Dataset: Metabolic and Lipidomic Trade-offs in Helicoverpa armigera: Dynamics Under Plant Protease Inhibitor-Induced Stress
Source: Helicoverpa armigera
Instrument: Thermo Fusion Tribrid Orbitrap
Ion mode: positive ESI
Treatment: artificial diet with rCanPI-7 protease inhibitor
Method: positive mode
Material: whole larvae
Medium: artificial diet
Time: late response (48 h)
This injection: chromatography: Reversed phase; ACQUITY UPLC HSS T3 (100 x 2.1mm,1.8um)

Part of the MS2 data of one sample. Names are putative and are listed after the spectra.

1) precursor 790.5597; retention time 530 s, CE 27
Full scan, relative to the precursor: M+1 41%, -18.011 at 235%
    86.0958|0.04
    89.0591|0.05
    133.0849|0.04
    184.0719|1.00 "C5H15NO4P+"
2) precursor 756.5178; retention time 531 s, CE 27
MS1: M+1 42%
    81.0694|0.04 "C6H9+"
    93.0693|0.03
    95.0850|0.07 "C7H11+"
    107.0848|0.03
    109.1005|0.03
    121.1004|0.06 "C9H13+"
    133.1003|0.03
    135.1159|0.08 "C10H15+"
    149.1313|0.03
    161.1314|0.03
    179.1417|0.25 "C12H19O+"
    184.0719|0.19 "C5H15NO4P+"
    277.2141|0.35 "C18H29O2+"
    295.2254|0.04
    337.2706|0.04 "C21H37O3+"
    351.2497|0.04
    597.4833|0.08
    615.4938|1.00 "C39H67O5+ loss of C2H8NO4P"
3) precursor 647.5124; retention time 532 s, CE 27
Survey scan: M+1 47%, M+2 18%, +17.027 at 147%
    86.0959|0.02
    184.0719|1.00 "C5H15NO4P+"
    335.2163|0.04
4) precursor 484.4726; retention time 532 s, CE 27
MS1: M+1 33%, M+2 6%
    200.1995|0.18 "C12H26NO+"
    218.2099|0.01
    228.2305|0.09 "C14H30NO+"
    255.2300|0.09 "C16H31O2+"
    256.2616|0.11 "C16H34NO+"
    283.2610|0.07 "C18H35O2+"
    311.2921|0.15 "C20H39O2+ loss of C10H23NO"
    484.4690|1.00 "C30H62NO3+ precursor"
5) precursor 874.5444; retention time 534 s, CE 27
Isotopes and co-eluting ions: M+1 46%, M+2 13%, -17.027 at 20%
    81.0693|0.04 "C6H9+"
    93.0692|0.03
    95.0848|0.07 "C7H11+"
    107.0846|0.02
    109.1001|0.04
    121.1000|0.04
    123.1156|0.02
    133.0999|0.02
    135.1156|0.03
    184.0712|0.03
    263.2344|0.04 "C18H31O+"
    337.2705|0.06 "C21H37O3+"
    408.7612|0.03
    575.4982|0.06 "C37H67O4+"
    577.5138|0.04 "C37H69O4+"
    597.4833|1.00
    601.5136|0.07 "C39H69O4+"
    850.6148|0.02
6) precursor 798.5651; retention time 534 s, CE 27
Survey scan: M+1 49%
    86.0959|0.03
    184.0720|1.00 "C5H15NO4P+"
    798.5590|0.04 "C44H81NO9P+ precursor"
7) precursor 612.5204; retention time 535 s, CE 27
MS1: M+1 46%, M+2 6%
    95.0850|0.09 "C7H11+"
    99.0799|0.08 "C6H11O+"
    125.0952|0.09 "C8H13O+"
    133.1004|0.08 "C10H13+"
    135.1160|0.11 "C10H15+"
    149.1315|0.21 "C11H17+"
    151.1107|0.14 "C10H15O+"
    161.1313|0.11 "C12H17+"
    167.0691|0.24 "C9H11O3+"
    179.1417|0.09 "C12H19O+"
    189.1107|0.18 "C9H17O4+"
    195.1366|0.51 "C12H19O2+"
    213.1469|0.12 "C12H21O3+"
    259.2034|0.13 "C18H27O+"
    265.2506|0.10 "C18H33O+"
    277.2141|1.00 "C18H29O2+"
    295.2245|0.45 "C18H31O3+"
    433.3643|0.58
8) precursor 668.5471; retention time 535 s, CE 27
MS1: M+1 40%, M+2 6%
    81.0694|0.15 "C6H9+"
    95.0851|0.16 "C7H11+"
    109.1005|0.17 "C8H13+"
    121.1003|0.10 "C9H13+"
    135.1158|0.10 "C10H15+"
    147.1155|0.08 "C11H15+"
    149.1312|0.09 "C11H17+"
    227.1261|0.15 "C12H19O4+"
    261.2198|0.12 "C18H29O+"
    277.2144|0.11 "C18H29O2+"
    279.2299|0.34 "C18H31O2+"
    337.2709|1.00 "C21H37O3+"
    339.2868|0.35 "C21H39O3+"
    351.2496|0.16 "C21H35O4+"
    353.2660|0.47 "C21H37O4+"
    371.2758|0.12 "C21H39O5+"
    615.4943|0.49 "C39H67O5+ loss of 2 H2O + NH3"
    633.5036|0.17 "C39H69O6+ loss of H2O + NH3"
9) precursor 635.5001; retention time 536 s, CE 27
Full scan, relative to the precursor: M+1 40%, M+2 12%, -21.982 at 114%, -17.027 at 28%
    83.0597|0.10 "C4H7N2+"
    84.0438|0.15 "C4H6NO+"
    95.0850|0.05 "C7H11+"
    101.0701|0.13 "C4H9N2O+"
    102.0541|0.06 "C4H8NO2+"
    121.1004|0.07 "C9H13+"
    129.0649|0.77 "C5H9N2O2+"
    130.0490|1.00 "C5H8NO3+"
    133.1003|0.06 "C10H13+"
    135.1161|0.07 "C10H15+"
    147.0753|0.70 "C5H11N2O3+"
    149.1312|0.07 "C11H17+"
    226.9496|0.10
    243.2092|0.05 "C18H27+"
    261.2192|0.25 "C18H29O+"
    355.2561|0.05 "C19H35N2O4+"
    390.2607|0.04 "C23H36NO4+"
    407.2860|0.06
10) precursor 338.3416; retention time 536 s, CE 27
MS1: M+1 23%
    81.0694|0.36 "C6H9+"
    83.0850|0.56 "C6H11+"
    95.0850|0.41 "C7H11+"
    97.0642|0.18 "C6H9O+"
    97.1006|0.69 "C7H13+"
    100.0751|0.21 "C5H10NO+"
    109.1005|0.34 "C8H13+"
    111.0798|0.22 "C7H11O+"
    111.1161|0.37 "C8H15+"
    114.0906|0.26 "C6H12NO+"
    121.1004|0.32 "C9H13+"
    123.1160|0.20 "C9H15+"
    128.1060|0.19 "C7H14NO+"
    135.1159|0.43 "C10H15+"
    149.1314|0.34 "C11H17+ loss of C11H27NO"
    303.3022|0.44 "C22H39+ loss of H2O + NH3"
    321.3126|0.32 "C22H41O+ loss of NH3"
    338.3391|1.00 "C22H44NO+ precursor"
11) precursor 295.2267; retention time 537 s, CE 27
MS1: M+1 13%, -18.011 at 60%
    81.0695|0.75 "C6H9+"
    83.0849|0.38 "C6H11+"
    90.9760|0.42
    93.0693|0.71 "C7H9+"
    95.0850|0.69 "C7H11+"
    97.1007|0.64 "C7H13+ loss of C11H18O3"
    99.0796|0.41 "C6H11O+ loss of C12H20O2"
    105.0690|0.38 "C8H9+ loss of C10H22O3"
    107.0849|0.58 "C8H11+ loss of C10H20O3"
    109.1003|0.48 "C8H13+ loss of C10H18O3"
    111.0796|0.36 "C7H11O+ loss of C11H20O2"
    121.1003|0.56 "C9H13+ loss of C9H18O3"
    133.1002|0.57 "C10H13+ loss of C8H18O3"
    135.1158|0.47 "C10H15+ loss of C8H16O3"
    147.1156|0.39 "C11H15+ loss of C7H16O3"
    151.1107|0.81 "C10H15O+ loss of C8H16O2"
    179.1416|0.50 "C12H19O+ loss of C6H12O2"
    277.2137|1.00 "C18H29O2+ loss of H2O"
12) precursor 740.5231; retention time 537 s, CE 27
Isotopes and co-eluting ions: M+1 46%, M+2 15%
    81.0695|0.15 "C6H9+"
    83.0848|0.07 "C6H11+"
    95.0849|0.18 "C7H11+"
    109.1004|0.09 "C8H13+"
    121.1003|0.09 "C9H13+"
    123.1159|0.09 "C9H15+"
    135.1158|0.07 "C10H15+"
    163.1467|0.07 "C12H19+"
    173.1311|0.07 "C13H17+"
    261.2192|0.09 "C18H29O+"
    263.2354|0.14 "C18H31O+"
    265.2505|0.11 "C18H33O+"
    279.2299|0.19 "C18H31O2+"
    306.2768|1.00 "C20H36NO+"
    317.2453|0.19 "C21H33O2+"
    337.2710|0.44 "C21H37O3+"
    339.2872|0.07 "C21H39O3+"
    599.4992|0.98 "C39H67O4+ loss of C2H8NO4P"

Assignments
1 (790.5597): Ion C42H81NO10P+, likely [M+H]+ of C42H80NO10P; structure open. Likely class: Glycerophospholipids.
2 (756.5178): The ion is C41H75NO9P+. Likely class: Glycerophospholipids.
3 (647.5124): [M+H]+ of SM 30:1;O2, C35H71N2O6P (rule-based lipid annotation).
4 (484.4726): Level 4: C30H61NO3 | [M+H]+.
5 (874.5444): PI 36:5, C45H77O13P, [M+NH4]+; phosphatidylinositol by its class-specific fragments. Only the total of carbons and double bonds is known.
6 (798.5651): Lipid PC 36:4;O (C44H80NO9P, [M+H]+); chains and positions are not fixed.
7 (612.5204): Ion C36H70NO6+, likely [M+NH4]+ of C36H66O6; structure open.
8 (668.5471): The ion is C39H74NO7+.
9 (635.5001): Ion C37H67N2O6+, likely [M+H]+ of C37H66N2O6; structure open.
Chance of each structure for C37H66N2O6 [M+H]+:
CCCCCC=CCC=CC(CCCCCCC(=O)NC(CCC(N)=O)C(=O)O)OC(=O)CCCCCCCCCCCCC (in silico) (0.17)
CCC=CCC=CC(CCCCCCCCCC(=O)NC(CCC(N)=O)C(=O)O)OC(=O)CCCCCCCCCCCCC (in silico) (0.05)
not listed (0.78)
10 (338.3416): FA 22:1 amide, C22H43NO, [M+H]+ (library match). The chain is known only by its carbons and double bonds.
11 (295.2267): The ion is C18H31O3+.
12 (740.5231): The ion is C41H75NO8P+. Likely class: Glycerophospholipids.
